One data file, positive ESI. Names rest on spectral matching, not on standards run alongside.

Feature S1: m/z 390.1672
390.1666 / 100.0 = C19H24N3O6+ (precursor); 373.1400 / 68.3 = C19H21N2O6+; 272.0796 / 44.2 = C14H12N2O4+•; 317.0774 / 42.7 = C15H13N2O6+; 273.0874 / 36.7 = C14H13N2O4+; 104.0530 / 32.9; 116.0708 / 27.4 = C5H10NO2+; 233.0925 / 24.3 = C12H13N2O3+; 335.0879 / 17.4; 327.1345 / 12.1 = C18H19N2O4+; 84.0810 / 7.1 = C5H10N+; 70.0655 / 6.8 = C4H8N+; 56.0501 / 6.8 = C3H6N+; 255.0767 / 5.6 = C14H11N2O3+; 129.1024 / 5.2 = C6H13N2O+; 132.0657 / 4.8 = C5H10NO3+; 289.0827 / 4.7 = C14H13N2O5+; 86.0966 / 4.3 = C5H12N+
Result: Ion formula C19H24N3O6+; adduct and structure open. Eluted at 2.4 min.

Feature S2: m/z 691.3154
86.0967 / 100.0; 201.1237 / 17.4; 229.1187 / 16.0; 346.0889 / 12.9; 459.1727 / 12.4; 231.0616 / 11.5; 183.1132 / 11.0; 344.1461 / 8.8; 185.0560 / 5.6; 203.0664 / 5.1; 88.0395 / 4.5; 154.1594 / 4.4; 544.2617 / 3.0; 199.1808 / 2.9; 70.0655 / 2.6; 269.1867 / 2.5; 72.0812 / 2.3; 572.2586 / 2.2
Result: Not annotated. Eluted at 2.5 min.

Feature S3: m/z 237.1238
193.1339 / 100.0 = C11H17N2O+; 237.1238 / 41.9 = C12H17N2O3+ (precursor); 165.1025 / 13.1 = C9H13N2O+; 176.1073 / 8.4 = C11H14NO+; 164.1071 / 2.2
Result: Ion C12H17N2O3+, likely [M+H]+ of C12H16N2O3; structure open. Eluted at 2.4 min.

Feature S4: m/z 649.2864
86.0967 / 100.0 = C5H12N+; 167.0818 / 51.5 = C8H11N2O2+; 102.0551 / 49.3 = C4H8NO2+; 70.0656 / 34.2 = C4H8N+; 72.0812 / 32.3 = C4H10N+; 184.1083 / 26.6 = C8H14N3O2+; 148.0607 / 26.2 = C5H10NO4+; 214.1015 / 23.2 = C9H16N3OS+; 84.0446 / 21.3 = C4H6NO+; 243.0801 / 19.3; 389.1493 / 19.2; 372.1235 / 18.4 = C15H22N3O6S+; 242.0964 / 17.8; 230.1140 / 14.4 = C9H16N3O4+; 260.1070 / 14.3; 261.1451 / 14.2 = C11H21N2O5+; 215.0853 / 12.9; 232.1117 / 12.7
Result: Ion C26H45N6O11S+, likely [M+H]+ of C26H44N6O11S; structure open. Eluted at 2.6 min.
Possible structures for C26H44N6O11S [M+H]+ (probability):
CSCCC(NC(=O)C(N)CCC(N)=O)C(=O)NC(CCC(=O)O)C(=O)NC(CC(C)C)C(=O)NC(CCC(=O)O)C(=O)O (in silico): 0.16
something else: 0.84

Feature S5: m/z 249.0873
249.0875 / 100.0 = C12H13N2O4+ (precursor); 231.0769 / 99.7 = C12H11N2O3+; 204.0659 / 64.2 = C11H10NO3+; 188.0709 / 58.9 = C11H10NO2+; 176.0709 / 55.7 = C10H10NO2+; 205.0976 / 38.3 = C11H13N2O2+; 203.0817 / 32.6 = C11H11N2O2+; 202.0501 / 28.1 = C11H8NO3+; 177.1025 / 15.3 = C10H13N2O+; 160.0759 / 15.1 = C10H10NO+; 214.0500 / 14.6 = C12H8NO3+; 221.0922 / 13.4 = C11H13N2O3+; 186.0554 / 12.6 = C11H8NO2+; 232.0610 / 10.6 = C12H10NO4+; 213.0661 / 9.6 = C12H9N2O2+; 176.0353 / 6.8 = C9H6NO3+; 220.0606 / 6.2 = C11H10NO4+; 72.0812 / 5.9
Result: Ion C12H13N2O4+, likely [M+H]+ of C12H12N2O4; structure open. Eluted at 2.3 min.

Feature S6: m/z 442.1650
150.0586 / 100.0 = C5H12NO2S+; 104.0530 / 73.2 = C4H10NS+; 133.0319 / 52.8 = C5H9O2S+; 136.0759 / 52.4 = C8H10NO+; 182.0815 / 42.1 = C9H12NO3+; 247.1082 / 37.7 = C13H15N2O3+; 424.1543 / 37.5 = C19H26N3O6S+; 216.0693 / 34.9 = C9H14NO3S+; 168.0658 / 32.6 = C8H10NO3+; 165.0549 / 21.3 = C9H9O3+; 56.0500 / 20.2 = C3H6N+; 170.0637 / 17.9 = C8H12NOS+; 84.0446 / 17.3 = C4H6NO+; 293.1135 / 16.0 = C14H17N2O5+; 248.0921 / 13.3 = C13H14NO4+; 122.0602 / 13.1 = C7H8NO+; 202.0864 / 9.2 = C12H12NO2+; 70.0655 / 8.7 = C4H8N+
Result: Ion C19H28N3O7S+, likely [M+H]+ of C19H27N3O7S; structure open. Class: Carboxylic acids and derivatives. Eluted at 2.4 min.
Possible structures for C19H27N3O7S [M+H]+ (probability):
CSCCC(NC(=O)CCC(N)C(=O)NC(Cc1ccc(O)cc1)C(=O)O)C(=O)O (in silico): 0.20
something else: 0.80

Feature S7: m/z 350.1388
150.0586 / 100.0 = C5H12NO2S+; 350.1382 / 90.1 = C13H24N3O6S+ (precursor); 130.0502 / 76.9 = C5H8NO3+; 216.0695 / 70.1 = C9H14NO3S+; 104.0530 / 64.7 = C4H10NS+; 128.0709 / 45.6 = C6H10NO2+; 133.0321 / 42.7 = C5H9O2S+; 172.0609 / 42.2 = C7H10NO4+; 201.0872 / 39.8 = C8H13N2O4+; 84.0447 / 39.2 = C4H6NO+; 219.0978 / 36.3 = C8H15N2O5+; 279.1019 / 30.2 = C10H19N2O5S+; 168.0659 / 27.3 = C8H10NO3+; 184.0609 / 26.9 = C8H10NO4+; 102.0551 / 22.6 = C4H8NO2+; 138.0553 / 20.8 = C7H8NO2+; 89.0712 / 17.9 = C3H9N2O+; 86.0967 / 15.1 = C5H12N+
Result: Ion C13H24N3O6S+, likely [M+H]+ of C13H23N3O6S; structure open. Class: Carboxylic acids and derivatives. Eluted at 2.5 min.
Possible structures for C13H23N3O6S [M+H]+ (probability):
CSCCC(NC(=O)CCC(NC(=O)C(C)N)C(=O)O)C(=O)O (in silico): 0.22
something else: 0.78

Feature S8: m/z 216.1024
170.0967 / 100.0 = C12H12N+; 216.1024 / 97.6 = C13H14NO2+ (precursor); 143.0858 / 70.3 = C11H11+; 129.0700 / 13.3 = C10H9+; 188.1072 / 12.7 = C12H14NO+; 153.0701 / 8.9 = C12H9+; 142.0654 / 7.3 = C10H8N+; 144.0810 / 4.1 = C10H10N+; 128.0621 / 4.0; 128.0709 / 3.4; 169.0889 / 3.4; 115.0543 / 3.1; 168.0810 / 2.1
Result: Ion C13H14NO2+, likely [M+H]+ of C13H13NO2; structure open. Eluted at 2.5 min.

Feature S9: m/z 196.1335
140.0709 / 100.0 = C7H10NO2+; 178.1229 / 64.0 = C11H16NO+; 196.1335 / 50.1 = C11H18NO2+ (precursor); 150.1281 / 34.9 = C10H16N+; 94.0653 / 14.8 = C6H8N+; 112.0759 / 9.2 = C6H10NO+; 108.0810 / 5.0 = C7H10N+; 133.1013 / 4.1 = C10H13+; 107.0858 / 2.8; 135.1045 / 2.7; 168.1385 / 2.3; 105.0700 / 2.2; 122.0965 / 2.1
Result: Ion formula C11H18NO2+; adduct and structure open. Eluted at 2.5 min.

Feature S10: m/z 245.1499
130.0501 / 100.0 = C5H8NO3+; 147.0766 / 33.8 = C5H11N2O3+; 129.0660 / 32.5 = C5H9N2O2+; 84.0446 / 21.0 = C4H6NO+; 116.1071 / 13.4 = C6H14NO+; 83.0606 / 12.3 = C4H7N2+; 71.0859 / 8.9 = C5H11+; 99.0806 / 8.2 = C6H11O+; 101.0711 / 7.5 = C4H9N2O+; 86.0966 / 6.4; 245.1499 / 2.8 = C11H21N2O4+ (precursor); 228.1235 / 2.7 = C11H18NO4+
Result: Level 2: C11H20N2O4 | [M+H]+ | CCCCCC(=O)NC(CCC(N)=O)C(=O)O. Eluted at 2.3 min.

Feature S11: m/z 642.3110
212.1034 / 100.0 = C9H14N3O3+; 70.0656 / 60.4 = C4H8N+; 327.1671 / 53.0 = C14H23N4O5+; 86.0967 / 43.9 = C5H12N+; 184.1084 / 17.6 = C8H14N3O2+; 167.0818 / 16.4 = C8H11N2O2+; 213.0873 / 10.8 = C9H13N2O4+; 195.0768 / 7.0 = C9H11N2O3+; 196.0607 / 6.8 = C9H10NO4+; 116.0708 / 6.7 = C5H10NO2+; 230.1140 / 6.0 = C9H16N3O4+; 310.1399 / 5.2 = C14H20N3O5+; 203.0668 / 4.2 = C7H11N2O5+; 125.0712 / 3.5; 115.0868 / 2.7; 171.0769 / 2.4; 316.1503 / 2.3; 300.1200 / 2.1
Result: Ion formula C27H44N7O11+; adduct and structure open. Class: Polypeptides. Eluted at 2.4 min.

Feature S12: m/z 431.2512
86.0967 / 100.0 = C5H12N+; 159.0767 / 33.3 = C6H11N2O3+; 187.0716 / 22.6 = C7H11N2O4+; 229.1187 / 21.6 = C10H17N2O4+; 132.1021 / 15.4 = C6H14NO2+; 300.1560 / 13.7 = C13H22N3O5+; 318.1665 / 12.0 = C13H24N3O6+; 431.2506 / 9.8 = C19H35N4O7+ (precursor); 203.1393 / 5.3 = C9H19N2O3+; 272.1610 / 5.3 = C12H22N3O4+; 254.1502 / 5.2 = C12H20N3O3+; 70.0655 / 4.8 = C4H8N+; 131.1181 / 4.2 = C6H15N2O+; 183.1131 / 3.0; 69.0703 / 2.9; 141.0660 / 2.9; 142.0501 / 2.4; 367.2346 / 2.3
Result: Ion C19H35N4O7+, likely [M+H]+ of C19H34N4O7; structure open. Eluted at 2.4 min.

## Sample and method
Species named by the depositors: Bacteria
Mass spectrometer: Q Exactive
This injection: strain: JB182
Data set: Cheese culture extracts 20190516
